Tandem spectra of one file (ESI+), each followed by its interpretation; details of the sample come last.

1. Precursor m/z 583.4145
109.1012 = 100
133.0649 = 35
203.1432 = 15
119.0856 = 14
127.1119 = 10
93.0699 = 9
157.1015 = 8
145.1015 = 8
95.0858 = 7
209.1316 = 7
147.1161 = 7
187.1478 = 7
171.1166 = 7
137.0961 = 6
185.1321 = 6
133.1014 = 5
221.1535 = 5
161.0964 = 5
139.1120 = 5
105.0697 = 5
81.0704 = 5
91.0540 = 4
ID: Ion C40H55O3+, likely [M+H]+ of C40H54O3; structure open. Retention time: 9.2 min.
Structure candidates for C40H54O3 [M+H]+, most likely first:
  CC(C#CC1=C(C)CC(O)CC1(C)C)=CC=CC(C)=CC=CC=C(C)C=CC=C(C)C=CC(=O)C1(C)CC(O)CC1(C)C (in silico), p=0.10
  CC(C=CC=C(C)C=CC1=C(C)C(=O)CCC1(C)C)=CC=CC=C(C)C=CC=C(C)C=CC1C(C)C(=O)C(O)CC1(C)C, p=0.06
  none of these, p=0.84
Peak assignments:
  m/z 81.0704 C6H9+
  m/z 91.0540 C7H7+
  m/z 93.0699 C7H9+
  m/z 95.0858 C7H11+
  m/z 105.0697 C8H9+
  m/z 109.1012 C8H13+
  m/z 119.0856 C9H11+
  m/z 127.1119 C8H15O+
  m/z 133.0649 C9H9O+
  m/z 133.1014 C10H13+
  m/z 137.0961 C9H13O+
  m/z 139.1120 C9H15O+
  m/z 145.1015 C11H13+
  m/z 147.1161 C11H15+
  m/z 157.1015 C12H13+
  m/z 161.0964 C11H13O+
  m/z 171.1166 C13H15+
  m/z 185.1321 C14H17+
  m/z 187.1478 C14H19+
  m/z 203.1432 C14H19O+
  m/z 221.1535 C14H21O2+

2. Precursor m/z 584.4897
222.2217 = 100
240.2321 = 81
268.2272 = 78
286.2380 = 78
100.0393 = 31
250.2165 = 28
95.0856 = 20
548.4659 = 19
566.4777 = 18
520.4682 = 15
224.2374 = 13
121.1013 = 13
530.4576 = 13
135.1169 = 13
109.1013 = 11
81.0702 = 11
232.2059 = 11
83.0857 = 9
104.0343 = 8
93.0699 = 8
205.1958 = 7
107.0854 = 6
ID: Level 4: C34H65NO6 | [M+H]+. Retention time: 9.6 min.
Peak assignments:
  m/z 81.0702 C6H9+
  m/z 83.0857 C6H11+
  m/z 93.0699 C7H9+
  m/z 95.0856 C7H11+
  m/z 100.0393 C4H6NO2+
  m/z 104.0343 C3H6NO3+
  m/z 107.0854 C8H11+
  m/z 109.1013 C8H13+
  m/z 121.1013 C9H13+
  m/z 135.1169 C10H15+
  m/z 205.1958 C15H25+
  m/z 222.2217 C15H28N+
  m/z 224.2374 C15H30N+
  m/z 232.2059 C16H26N+
  m/z 240.2321 C15H30NO+
  m/z 250.2165 C16H28NO+
  m/z 268.2272 C16H30NO2+
  m/z 286.2380 C16H32NO3+
  m/z 530.4576 C34H60NO3+ (3 H2O lost)
  m/z 548.4659 C34H62NO4+ (2 H2O lost)
  m/z 566.4777 C34H64NO5+ (H2O lost)

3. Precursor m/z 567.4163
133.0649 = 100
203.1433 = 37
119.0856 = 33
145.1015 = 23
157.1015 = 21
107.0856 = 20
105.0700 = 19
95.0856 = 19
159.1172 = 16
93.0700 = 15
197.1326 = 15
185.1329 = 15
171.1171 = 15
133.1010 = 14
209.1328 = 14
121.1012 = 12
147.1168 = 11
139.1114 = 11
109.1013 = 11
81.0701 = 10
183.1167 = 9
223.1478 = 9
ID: Best formula C38H56O2 as [M+Na]+; not identified further. Retention time: 9.6 min.
Peak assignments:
  m/z 81.0701 C6H9+
  m/z 93.0700 C7H9+
  m/z 95.0856 C7H11+
  m/z 105.0700 C8H9+
  m/z 107.0856 C8H11+
  m/z 109.1013 C8H13+
  m/z 119.0856 C9H11+
  m/z 121.1012 C9H13+
  m/z 133.0649 C9H9O+
  m/z 133.1010 C10H13+
  m/z 139.1114 C9H15O+
  m/z 145.1015 C11H13+
  m/z 147.1168 C11H15+
  m/z 157.1015 C12H13+
  m/z 159.1172 C12H15+
  m/z 171.1171 C13H15+
  m/z 183.1167 C14H15+
  m/z 185.1329 C14H17+
  m/z 197.1326 C15H17+
  m/z 203.1433 C14H19O+
  m/z 209.1328 C16H17+
  m/z 223.1478 C17H19+

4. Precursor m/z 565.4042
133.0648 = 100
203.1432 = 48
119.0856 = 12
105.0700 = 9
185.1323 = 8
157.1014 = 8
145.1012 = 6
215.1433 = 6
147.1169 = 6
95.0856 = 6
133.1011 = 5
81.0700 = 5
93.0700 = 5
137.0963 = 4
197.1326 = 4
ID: C40H52O2, seen as [M+H]+. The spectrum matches Canthaxanthin (Euglenanone), CC(C=CC=C(C)C=CC1=C(C)C(=O)CCC1(C)C)=CC=CC=C(C)C=CC=C(C)C=CC1=C(C)C(=O)CCC1(C)C (MSI level 2). Retention time: 9.9 min.
Peak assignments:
  m/z 81.0700 C6H9+
  m/z 93.0700 C7H9+
  m/z 95.0856 C7H11+
  m/z 105.0700 C8H9+
  m/z 119.0856 C9H11+
  m/z 133.0648 C9H9O+
  m/z 133.1011 C10H13+
  m/z 137.0963 C9H13O+
  m/z 145.1012 C11H13+
  m/z 147.1169 C11H15+
  m/z 157.1014 C12H13+
  m/z 185.1323 C14H17+
  m/z 197.1326 C15H17+
  m/z 203.1432 C14H19O+
  m/z 215.1433 C15H19O+

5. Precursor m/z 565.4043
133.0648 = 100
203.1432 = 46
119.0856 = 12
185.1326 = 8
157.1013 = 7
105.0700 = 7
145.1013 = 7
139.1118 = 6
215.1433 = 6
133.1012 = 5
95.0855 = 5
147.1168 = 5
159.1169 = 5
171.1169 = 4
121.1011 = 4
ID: [M+H]+ of Canthaxanthin (Euglenanone) (C40H52O2); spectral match. CC(C=CC=C(C)C=CC1=C(C)C(=O)CCC1(C)C)=CC=CC=C(C)C=CC=C(C)C=CC1=C(C)C(=O)CCC1(C)C. Retention time: 10.0 min.
Peak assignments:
  m/z 95.0855 C7H11+
  m/z 105.0700 C8H9+
  m/z 119.0856 C9H11+
  m/z 121.1011 C9H13+
  m/z 133.0648 C9H9O+
  m/z 133.1012 C10H13+
  m/z 139.1118 C9H15O+
  m/z 145.1013 C11H13+
  m/z 147.1168 C11H15+
  m/z 157.1013 C12H13+
  m/z 159.1169 C12H15+
  m/z 171.1169 C13H15+
  m/z 185.1326 C14H17+
  m/z 203.1432 C14H19O+
  m/z 215.1433 C15H19O+

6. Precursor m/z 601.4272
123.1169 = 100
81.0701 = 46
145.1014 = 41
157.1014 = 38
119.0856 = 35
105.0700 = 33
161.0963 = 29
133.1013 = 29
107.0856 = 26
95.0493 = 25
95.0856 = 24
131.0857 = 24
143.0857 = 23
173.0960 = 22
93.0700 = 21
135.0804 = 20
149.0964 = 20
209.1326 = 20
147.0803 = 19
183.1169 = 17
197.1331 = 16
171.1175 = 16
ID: The ion is C40H57O4+. Retention time: 10.0 min.
Peak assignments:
  m/z 81.0701 C6H9+
  m/z 93.0700 C7H9+
  m/z 95.0493 C6H7O+
  m/z 95.0856 C7H11+
  m/z 105.0700 C8H9+
  m/z 107.0856 C8H11+
  m/z 119.0856 C9H11+
  m/z 123.1169 C9H15+
  m/z 131.0857 C10H11+
  m/z 133.1013 C10H13+
  m/z 135.0804 C9H11O+
  m/z 143.0857 C11H11+
  m/z 145.1014 C11H13+
  m/z 147.0803 C10H11O+
  m/z 149.0964 C10H13O+
  m/z 157.1014 C12H13+
  m/z 161.0963 C11H13O+
  m/z 171.1175 C13H15+
  m/z 173.0960 C12H13O+
  m/z 183.1169 C14H15+
  m/z 197.1331 C15H17+
  m/z 209.1326 C16H17+

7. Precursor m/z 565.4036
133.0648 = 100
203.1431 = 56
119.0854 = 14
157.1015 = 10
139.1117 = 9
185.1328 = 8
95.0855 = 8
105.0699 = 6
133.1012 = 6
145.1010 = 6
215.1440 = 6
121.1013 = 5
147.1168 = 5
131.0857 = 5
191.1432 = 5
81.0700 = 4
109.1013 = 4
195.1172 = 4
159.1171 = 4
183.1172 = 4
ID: [M+H]+ of Canthaxanthin (Euglenanone) (C40H52O2); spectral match. C(C)(C=CC=C(C)C=CC1=C(C)C(=O)CCC1(C)C)=CC=CC=C(C)C=CC=C(C)C=CC1=C(C)C(=O)CCC1(C)C. Retention time: 10.1 min.
Peak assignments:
  m/z 81.0700 C6H9+
  m/z 95.0855 C7H11+
  m/z 105.0699 C8H9+
  m/z 109.1013 C8H13+
  m/z 119.0854 C9H11+
  m/z 121.1013 C9H13+
  m/z 131.0857 C10H11+
  m/z 133.0648 C9H9O+
  m/z 133.1012 C10H13+
  m/z 139.1117 C9H15O+
  m/z 145.1010 C11H13+
  m/z 147.1168 C11H15+
  m/z 157.1015 C12H13+
  m/z 159.1171 C12H15+
  m/z 183.1172 C14H15+
  m/z 185.1328 C14H17+
  m/z 191.1432 C13H19O+
  m/z 195.1172 C15H15+
  m/z 203.1431 C14H19O+
  m/z 215.1440 C15H19O+

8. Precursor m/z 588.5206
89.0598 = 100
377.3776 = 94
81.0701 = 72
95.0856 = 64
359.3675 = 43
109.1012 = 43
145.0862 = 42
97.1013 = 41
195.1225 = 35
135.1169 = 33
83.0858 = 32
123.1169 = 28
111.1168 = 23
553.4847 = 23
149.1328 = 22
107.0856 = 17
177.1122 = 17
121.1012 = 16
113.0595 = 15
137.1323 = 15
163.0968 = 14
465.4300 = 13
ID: Ion C34H70NO6+, likely [M+NH4]+ of C34H66O6; structure open. Retention time: 10.4 min.
Peak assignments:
  m/z 81.0701 C6H9+
  m/z 83.0858 C6H11+
  m/z 95.0856 C7H11+
  m/z 97.1013 C7H13+
  m/z 107.0856 C8H11+
  m/z 109.1012 C8H13+
  m/z 111.1168 C8H15+
  m/z 113.0595 C6H9O2+
  m/z 121.1012 C9H13+
  m/z 123.1169 C9H15+
  m/z 135.1169 C10H15+
  m/z 137.1323 C10H17+
  m/z 145.0862 C7H13O3+
  m/z 149.1328 C11H17+
  m/z 163.0968 C7H15O4+
  m/z 195.1225 C8H19O5+
  m/z 553.4847 C34H65O5+ (H2O + NH3 lost)

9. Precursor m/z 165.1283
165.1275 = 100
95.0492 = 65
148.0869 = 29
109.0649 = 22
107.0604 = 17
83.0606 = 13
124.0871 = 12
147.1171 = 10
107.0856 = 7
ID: The ion is C11H17O+. Retention time: 10.4 min.
Peak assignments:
  m/z 95.0492 C6H7O+ (C5H10 lost)
  m/z 107.0856 C8H11+ (C3H6O lost)
  m/z 109.0649 C7H9O+ (C4H8 lost)
  m/z 147.1171 C11H15+ (H2O lost)
  m/z 165.1275 C11H17O+ (precursor)

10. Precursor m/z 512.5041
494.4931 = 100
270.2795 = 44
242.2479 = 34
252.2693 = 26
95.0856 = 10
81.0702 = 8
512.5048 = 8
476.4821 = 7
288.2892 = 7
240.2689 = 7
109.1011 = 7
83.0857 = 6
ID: Ion C32H66NO3+, likely [M+H]+ of C32H65NO3; structure open. Class: Sphingolipids. Retention time: 10.8 min.
Peak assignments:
  m/z 81.0702 C6H9+
  m/z 83.0857 C6H11+
  m/z 95.0856 C7H11+
  m/z 109.1011 C8H13+
  m/z 240.2689 C16H34N+
  m/z 242.2479 C15H32NO+
  m/z 252.2693 C17H34N+
  m/z 270.2795 C17H36NO+
  m/z 288.2892 C17H38NO2+
  m/z 476.4821 C32H62NO+ (2 H2O lost)
  m/z 494.4931 C32H64NO2+ (H2O lost)
  m/z 512.5048 C32H66NO3+ (precursor)

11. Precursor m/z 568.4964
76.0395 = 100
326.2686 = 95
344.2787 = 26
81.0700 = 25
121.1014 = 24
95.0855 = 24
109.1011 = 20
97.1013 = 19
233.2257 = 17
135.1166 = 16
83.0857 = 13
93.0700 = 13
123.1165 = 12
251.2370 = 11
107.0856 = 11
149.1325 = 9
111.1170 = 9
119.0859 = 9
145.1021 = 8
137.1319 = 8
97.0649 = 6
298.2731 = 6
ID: Ion C34H66NO5+, likely [M+H]+ of C34H65NO5; structure open. Retention time: 11.3 min.
Structure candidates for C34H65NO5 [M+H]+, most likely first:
  CC(C)CCCCCCCCCCCC(=O)OC(CCCCCCCCCCCC(C)C)CC(=O)NCC(=O)O, p=0.48
  none of these, p=0.52
Peak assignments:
  m/z 76.0395 C2H6NO2+
  m/z 81.0700 C6H9+
  m/z 83.0857 C6H11+
  m/z 93.0700 C7H9+
  m/z 95.0855 C7H11+
  m/z 97.0649 C6H9O+
  m/z 97.1013 C7H13+
  m/z 107.0856 C8H11+
  m/z 109.1011 C8H13+
  m/z 111.1170 C8H15+
  m/z 119.0859 C9H11+
  m/z 121.1014 C9H13+
  m/z 123.1165 C9H15+
  m/z 135.1166 C10H15+
  m/z 137.1319 C10H17+
  m/z 145.1021 C11H13+
  m/z 149.1325 C11H17+
  m/z 233.2257 C17H29+
  m/z 251.2370 C17H31O+
  m/z 298.2731 C18H36NO2+
  m/z 326.2686 C19H36NO3+
  m/z 344.2787 C19H38NO4+

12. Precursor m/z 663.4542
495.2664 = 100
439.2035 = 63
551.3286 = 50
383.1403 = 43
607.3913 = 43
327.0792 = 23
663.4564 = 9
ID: Level 2: Tris(2,4-di-tert-butylphenyl)phosphate | C42H63O4P | [M+H]+ | CC(C)(C)c1ccc(OP(=O)(Oc2ccc(C(C)(C)C)cc2C(C)(C)C)Oc2ccc(C(C)(C)C)cc2C(C)(C)C)c(C(C)(C)C)c1. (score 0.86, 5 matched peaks). Retention time: 11.8 min.
Peak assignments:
  m/z 383.1403 C22H24O4P+
  m/z 439.2035 C26H32O4P+
  m/z 495.2664 C30H40O4P+
  m/z 551.3286 C34H48O4P+
  m/z 607.3913 C38H56O4P+ (C4H8 lost)
  m/z 663.4564 C42H64O4P+ (precursor)

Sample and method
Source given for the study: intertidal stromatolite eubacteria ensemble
Acquired on: Q Exactive
Preparation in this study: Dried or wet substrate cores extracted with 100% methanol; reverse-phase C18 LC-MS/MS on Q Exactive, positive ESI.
Time: day 2
Extract: methanol (100%)
Setting: Middle of pool
Material: stromatolite substrate core
Core depth: 0-1cm
Method: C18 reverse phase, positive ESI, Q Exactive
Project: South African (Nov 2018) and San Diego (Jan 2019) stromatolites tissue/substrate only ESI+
